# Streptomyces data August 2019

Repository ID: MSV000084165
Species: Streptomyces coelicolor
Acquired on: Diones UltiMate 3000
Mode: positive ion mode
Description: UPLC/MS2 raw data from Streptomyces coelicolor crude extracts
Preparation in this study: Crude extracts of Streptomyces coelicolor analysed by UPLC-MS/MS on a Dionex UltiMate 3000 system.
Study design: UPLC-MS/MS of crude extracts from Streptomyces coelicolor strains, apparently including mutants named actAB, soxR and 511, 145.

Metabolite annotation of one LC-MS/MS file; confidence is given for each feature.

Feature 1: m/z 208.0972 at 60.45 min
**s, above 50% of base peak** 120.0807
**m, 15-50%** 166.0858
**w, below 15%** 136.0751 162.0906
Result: Putatively N-acetylphenylalanine (C11H13NO3, [M+H]+): CC(=O)NC(Cc1ccccc1)C(=O)O. Class: Carboxylic acids and derivatives.
Assigned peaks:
m/z 120.0807 C8H10N+ phenylalanine immonium
m/z 162.0906 C10H12NO+
m/z 166.0858 C9H12NO2+

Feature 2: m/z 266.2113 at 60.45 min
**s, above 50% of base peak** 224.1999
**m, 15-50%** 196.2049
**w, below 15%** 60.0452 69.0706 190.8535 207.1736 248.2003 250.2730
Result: The ion is C16H28NO2+. Estimated probability 0.99.
Assigned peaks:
m/z 60.0452 C2H6NO+
m/z 69.0706 C5H9+
m/z 196.2049 C13H26N+
m/z 207.1736 C14H23O+
m/z 224.1999 C14H26NO+
m/z 248.2003 C16H26NO+

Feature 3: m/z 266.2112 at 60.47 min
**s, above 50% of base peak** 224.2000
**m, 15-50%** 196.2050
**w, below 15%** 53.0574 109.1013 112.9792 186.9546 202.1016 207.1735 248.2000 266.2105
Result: The ion is C16H28NO2+. Estimated probability 0.99.
Assigned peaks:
m/z 109.1013 C8H13+
m/z 196.2050 C13H26N+
m/z 207.1735 C14H23O+
m/z 224.2000 C14H26NO+
m/z 248.2000 C16H26NO+
m/z 266.2105 C16H28NO2+ (precursor)

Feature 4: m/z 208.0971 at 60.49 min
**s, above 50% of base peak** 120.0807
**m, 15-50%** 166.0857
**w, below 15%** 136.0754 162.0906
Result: Neutral formula C11H13NO3 ([M+H]+); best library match N-acetylphenylalanine, SMILES CC(=O)NC(Cc1ccccc1)C(=O)O.
Assigned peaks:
m/z 120.0807 C8H10N+ phenylalanine immonium
m/z 162.0906 C10H12NO+
m/z 166.0857 C9H12NO2+

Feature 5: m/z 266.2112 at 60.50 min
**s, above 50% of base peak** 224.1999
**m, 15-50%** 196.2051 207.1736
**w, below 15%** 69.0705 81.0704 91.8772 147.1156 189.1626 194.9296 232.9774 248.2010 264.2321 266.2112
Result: The ion is C16H28NO2+. Estimated probability 0.99.
Assigned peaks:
m/z 69.0705 C5H9+
m/z 81.0704 C6H9+
m/z 147.1156 C11H15+
m/z 189.1626 C14H21+
m/z 196.2051 C13H26N+
m/z 207.1736 C14H23O+
m/z 224.1999 C14H26NO+
m/z 248.2010 C16H26NO+
m/z 266.2112 C16H28NO2+ (precursor)

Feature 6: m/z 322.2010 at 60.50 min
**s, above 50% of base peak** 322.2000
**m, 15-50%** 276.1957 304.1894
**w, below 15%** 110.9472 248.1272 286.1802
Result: C18H28NO4+; most likely C18H27NO4 as [M+H]+. No structure assigned. Estimated probability 0.89.
Assigned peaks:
m/z 248.1272 C14H18NO3+
m/z 276.1957 C17H26NO2+
m/z 286.1802 C18H24NO2+
m/z 304.1894 C18H26NO3+
m/z 322.2000 C18H28NO4+ (precursor)

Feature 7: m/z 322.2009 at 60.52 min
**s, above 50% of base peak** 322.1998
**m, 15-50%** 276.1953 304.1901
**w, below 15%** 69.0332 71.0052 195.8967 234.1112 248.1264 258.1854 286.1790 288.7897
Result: C18H28NO4+; most likely C18H27NO4 as [M+H]+. No structure assigned. Estimated probability 0.86.
Assigned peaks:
m/z 69.0332 C4H5O+
m/z 234.1112 C13H16NO3+
m/z 248.1264 C14H18NO3+
m/z 258.1854 C17H24NO+
m/z 276.1953 C17H26NO2+
m/z 286.1790 C18H24NO2+
m/z 304.1901 C18H26NO3+
m/z 322.1998 C18H28NO4+ (precursor)

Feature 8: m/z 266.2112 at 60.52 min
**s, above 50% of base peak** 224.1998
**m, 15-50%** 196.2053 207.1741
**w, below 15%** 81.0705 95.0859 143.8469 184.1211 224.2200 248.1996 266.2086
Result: The ion is C16H28NO2+. Estimated probability 0.99.
Assigned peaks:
m/z 81.0705 C6H9+
m/z 95.0859 C7H11+
m/z 196.2053 C13H26N+
m/z 207.1741 C14H23O+
m/z 224.1998 C14H26NO+
m/z 248.1996 C16H26NO+
m/z 266.2086 C16H28NO2+ (precursor)

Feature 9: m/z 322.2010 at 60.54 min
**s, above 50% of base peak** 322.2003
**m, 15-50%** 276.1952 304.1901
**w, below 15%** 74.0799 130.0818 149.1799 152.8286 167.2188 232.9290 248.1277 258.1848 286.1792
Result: C18H28NO4+; most likely C18H27NO4 as [M+H]+. No structure assigned. Estimated probability 0.93.
Assigned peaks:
m/z 248.1277 C14H18NO3+
m/z 258.1848 C17H24NO+
m/z 276.1952 C17H26NO2+
m/z 286.1792 C18H24NO2+
m/z 304.1901 C18H26NO3+
m/z 322.2003 C18H28NO4+ (precursor)

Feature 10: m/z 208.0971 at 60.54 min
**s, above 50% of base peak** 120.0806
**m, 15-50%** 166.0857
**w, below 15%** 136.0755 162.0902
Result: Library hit: N-acetylphenylalanine; C11H13NO3; [M+H]+; CC(=O)NC(Cc1ccccc1)C(=O)O.
Assigned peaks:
m/z 120.0806 C8H10N+ phenylalanine immonium
m/z 162.0902 C10H12NO+
m/z 166.0857 C9H12NO2+

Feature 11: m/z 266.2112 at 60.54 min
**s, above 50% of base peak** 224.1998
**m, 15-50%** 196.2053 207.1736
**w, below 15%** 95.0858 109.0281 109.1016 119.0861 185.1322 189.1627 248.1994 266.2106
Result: The ion is C16H28NO2+. Estimated probability 0.99.
Assigned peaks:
m/z 95.0858 C7H11+
m/z 109.0281 C6H5O2+
m/z 109.1016 C8H13+
m/z 119.0861 C9H11+
m/z 185.1322 C14H17+
m/z 189.1627 C14H21+
m/z 196.2053 C13H26N+
m/z 207.1736 C14H23O+
m/z 224.1998 C14H26NO+
m/z 248.1994 C16H26NO+
m/z 266.2106 C16H28NO2+ (precursor)

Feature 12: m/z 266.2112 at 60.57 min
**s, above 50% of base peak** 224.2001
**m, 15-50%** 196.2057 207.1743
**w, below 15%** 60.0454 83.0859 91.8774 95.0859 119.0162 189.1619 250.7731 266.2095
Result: The ion is C16H28NO2+. Estimated probability 0.99.
Assigned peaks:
m/z 83.0859 C6H11+
m/z 95.0859 C7H11+
m/z 196.2057 C13H26N+
m/z 207.1743 C14H23O+
m/z 224.2001 C14H26NO+
m/z 266.2095 C16H28NO2+ (precursor)

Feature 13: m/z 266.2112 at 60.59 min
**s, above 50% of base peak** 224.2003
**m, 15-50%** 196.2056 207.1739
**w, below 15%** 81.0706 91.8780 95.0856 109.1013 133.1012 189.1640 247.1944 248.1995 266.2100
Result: The ion is C16H28NO2+. Estimated probability 0.99.
Assigned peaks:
m/z 81.0706 C6H9+
m/z 95.0856 C7H11+
m/z 109.1013 C8H13+
m/z 133.1012 C10H13+
m/z 189.1640 C14H21+
m/z 196.2056 C13H26N+
m/z 207.1739 C14H23O+
m/z 224.2003 C14H26NO+
m/z 248.1995 C16H26NO+
m/z 266.2100 C16H28NO2+ (precursor)

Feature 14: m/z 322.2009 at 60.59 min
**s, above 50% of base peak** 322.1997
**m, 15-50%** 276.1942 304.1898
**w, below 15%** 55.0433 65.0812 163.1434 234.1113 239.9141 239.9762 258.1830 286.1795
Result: C18H28NO4+; most likely C18H27NO4 as [M+H]+. No structure assigned. Estimated probability 0.93.
Assigned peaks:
m/z 234.1113 C13H16NO3+
m/z 258.1830 C17H24NO+
m/z 276.1942 C17H26NO2+
m/z 286.1795 C18H24NO2+
m/z 304.1898 C18H26NO3+
m/z 322.1997 C18H28NO4+ (precursor)

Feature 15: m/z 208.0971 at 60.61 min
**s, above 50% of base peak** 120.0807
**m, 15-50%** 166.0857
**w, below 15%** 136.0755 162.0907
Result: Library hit: N-acetylphenylalanine; C11H13NO3; [M+H]+; CC(=O)NC(Cc1ccccc1)C(=O)O.
Assigned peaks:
m/z 120.0807 C8H10N+ phenylalanine immonium
m/z 162.0907 C10H12NO+
m/z 166.0857 C9H12NO2+

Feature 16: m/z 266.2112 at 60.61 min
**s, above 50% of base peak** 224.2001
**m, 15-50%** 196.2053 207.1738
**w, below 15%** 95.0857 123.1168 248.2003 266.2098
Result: The ion is C16H28NO2+. Estimated probability 0.99.
Assigned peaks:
m/z 95.0857 C7H11+
m/z 123.1168 C9H15+
m/z 196.2053 C13H26N+
m/z 207.1738 C14H23O+
m/z 224.2001 C14H26NO+
m/z 248.2003 C16H26NO+
m/z 266.2098 C16H28NO2+ (precursor)

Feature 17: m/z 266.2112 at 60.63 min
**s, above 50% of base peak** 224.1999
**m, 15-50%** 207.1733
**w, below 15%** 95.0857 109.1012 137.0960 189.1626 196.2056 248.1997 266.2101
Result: The ion is C16H28NO2+. Estimated probability 0.99.
Assigned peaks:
m/z 95.0857 C7H11+
m/z 109.1012 C8H13+
m/z 137.0960 C9H13O+
m/z 189.1626 C14H21+
m/z 196.2056 C13H26N+
m/z 207.1733 C14H23O+
m/z 224.1999 C14H26NO+
m/z 248.1997 C16H26NO+
m/z 266.2101 C16H28NO2+ (precursor)

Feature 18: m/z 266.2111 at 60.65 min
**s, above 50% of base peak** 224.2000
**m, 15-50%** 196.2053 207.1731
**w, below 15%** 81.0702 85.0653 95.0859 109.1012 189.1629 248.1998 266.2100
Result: The ion is C16H28NO2+. Estimated probability 0.99.
Assigned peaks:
m/z 81.0702 C6H9+
m/z 85.0653 C5H9O+
m/z 95.0859 C7H11+
m/z 109.1012 C8H13+
m/z 189.1629 C14H21+
m/z 196.2053 C13H26N+
m/z 207.1731 C14H23O+
m/z 224.2000 C14H26NO+
m/z 248.1998 C16H26NO+
m/z 266.2100 C16H28NO2+ (precursor)

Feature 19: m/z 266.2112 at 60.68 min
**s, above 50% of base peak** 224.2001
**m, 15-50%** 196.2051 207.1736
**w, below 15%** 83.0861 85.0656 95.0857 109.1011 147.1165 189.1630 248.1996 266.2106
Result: The ion is C16H28NO2+. Estimated probability 0.99.
Assigned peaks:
m/z 83.0861 C6H11+
m/z 85.0656 C5H9O+
m/z 95.0857 C7H11+
m/z 109.1011 C8H13+
m/z 147.1165 C11H15+
m/z 189.1630 C14H21+
m/z 196.2051 C13H26N+
m/z 207.1736 C14H23O+
m/z 224.2001 C14H26NO+
m/z 248.1996 C16H26NO+
m/z 266.2106 C16H28NO2+ (precursor)

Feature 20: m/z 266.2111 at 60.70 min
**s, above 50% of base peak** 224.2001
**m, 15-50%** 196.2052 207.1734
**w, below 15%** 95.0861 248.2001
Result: The ion is C16H28NO2+. Estimated probability 0.99.
Assigned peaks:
m/z 95.0861 C7H11+
m/z 196.2052 C13H26N+
m/z 207.1734 C14H23O+
m/z 224.2001 C14H26NO+
m/z 248.2001 C16H26NO+

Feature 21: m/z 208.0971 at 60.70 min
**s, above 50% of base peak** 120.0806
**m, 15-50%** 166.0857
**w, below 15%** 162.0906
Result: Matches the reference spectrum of N-acetylphenylalanine. Formula C11H13NO3, ion [M+H]+, structure CC(=O)NC(Cc1ccccc1)C(=O)O. (Organic acids and derivatives / Carboxylic acids and derivatives).
Assigned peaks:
m/z 120.0806 C8H10N+ phenylalanine immonium
m/z 162.0906 C10H12NO+
m/z 166.0857 C9H12NO2+

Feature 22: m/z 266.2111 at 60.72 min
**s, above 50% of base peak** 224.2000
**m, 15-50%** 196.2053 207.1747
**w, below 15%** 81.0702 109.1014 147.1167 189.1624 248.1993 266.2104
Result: The ion is C16H28NO2+. Estimated probability 0.99.
Assigned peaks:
m/z 81.0702 C6H9+
m/z 109.1014 C8H13+
m/z 147.1167 C11H15+
m/z 189.1624 C14H21+
m/z 196.2053 C13H26N+
m/z 207.1747 C14H23O+
m/z 224.2000 C14H26NO+
m/z 248.1993 C16H26NO+
m/z 266.2104 C16H28NO2+ (precursor)

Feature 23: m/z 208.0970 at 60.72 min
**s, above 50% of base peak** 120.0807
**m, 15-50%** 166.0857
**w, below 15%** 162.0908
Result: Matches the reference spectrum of N-acetylphenylalanine. Formula C11H13NO3, ion [M+H]+, structure CC(=O)NC(Cc1ccccc1)C(=O)O. Belongs to Organic acids and derivatives / Carboxylic acids and derivatives.
Assigned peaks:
m/z 120.0807 C8H10N+ phenylalanine immonium
m/z 162.0908 C10H12NO+
m/z 166.0857 C9H12NO2+

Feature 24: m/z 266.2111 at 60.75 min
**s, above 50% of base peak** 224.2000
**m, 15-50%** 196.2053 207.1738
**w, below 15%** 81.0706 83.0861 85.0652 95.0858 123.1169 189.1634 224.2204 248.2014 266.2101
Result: The ion is C16H28NO2+. Estimated probability 0.99.
Assigned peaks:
m/z 81.0706 C6H9+
m/z 83.0861 C6H11+
m/z 85.0652 C5H9O+
m/z 95.0858 C7H11+
m/z 123.1169 C9H15+
m/z 189.1634 C14H21+
m/z 196.2053 C13H26N+
m/z 207.1738 C14H23O+
m/z 224.2000 C14H26NO+
m/z 248.2014 C16H26NO+
m/z 266.2101 C16H28NO2+ (precursor)

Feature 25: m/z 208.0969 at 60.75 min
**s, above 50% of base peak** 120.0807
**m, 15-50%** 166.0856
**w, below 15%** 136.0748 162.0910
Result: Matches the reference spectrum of N-acetylphenylalanine. Formula C11H13NO3, ion [M+H]+, structure CC(=O)NC(Cc1ccccc1)C(=O)O. Belongs to Organic acids and derivatives > Carboxylic acids and derivatives.
Assigned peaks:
m/z 120.0807 C8H10N+ phenylalanine immonium
m/z 162.0910 C10H12NO+
m/z 166.0856 C9H12NO2+
